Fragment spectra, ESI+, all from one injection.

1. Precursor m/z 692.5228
strong (>30%): 551.5042 [C35H67O4+] 552.5090 689.4546
medium (5-30%): 90.9705 95.0869 157.1271 197.1155 [C11H17O3+] 239.2374 [C16H31O+] 313.2814 689.5248
Lipid: PE 32:0 (C37H74NO8P, [M+H]+). Sum composition; the individual chains are not resolved. RT = 635 s

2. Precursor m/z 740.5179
strong (>30%): 120.9665 164.0085 280.1552 [C15H22NO4+] 308.1504 [C16H22NO5+] 599.4998 [C39H67O4+] 617.5026 [C39H70O3P+] 630.3954 701.4330 736.4672 740.5145 [precursor]
Level 3: PE 36:4 | C41H74NO8P | [M+H]+. Sum composition; the individual chains are not resolved. RT = 675 s

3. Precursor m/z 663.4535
strong (>30%): 495.2647 [C30H40O4P+] 551.3254 [C34H48O4P+] 607.3878 [C38H56O4P+ (C4H8 lost)]
medium (5-30%): 383.1422 [C22H24O4P+] 439.2011 [C26H32O4P+] 496.2690 497.2656 552.3338 608.3897 663.4576 [precursor]
C42H63O4P, [M+H]+: Tris(2,4-di-tert-butylphenyl)phosphate or an isomer (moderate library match). CC(C)(C)c1ccc(OP(=O)(Oc2ccc(C(C)(C)C)cc2C(C)(C)C)Oc2ccc(C(C)(C)C)cc2C(C)(C)C)c(C(C)(C)C)c1. Class: Organic acids and derivatives / Organic phosphoric acids and derivatives. RT = 780 s

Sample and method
Organism listed for the study: Homo sapiens
MS platform: maXis
Study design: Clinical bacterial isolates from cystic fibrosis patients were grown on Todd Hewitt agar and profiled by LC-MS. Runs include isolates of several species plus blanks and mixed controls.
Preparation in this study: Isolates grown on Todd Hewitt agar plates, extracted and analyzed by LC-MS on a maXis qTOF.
Medium: Todd Hewitt agar
Material: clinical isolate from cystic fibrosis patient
Dataset: CF Strains Todd Hewitt Agar
Keywords: Cystic fibrosis, bacterial isolates
Repository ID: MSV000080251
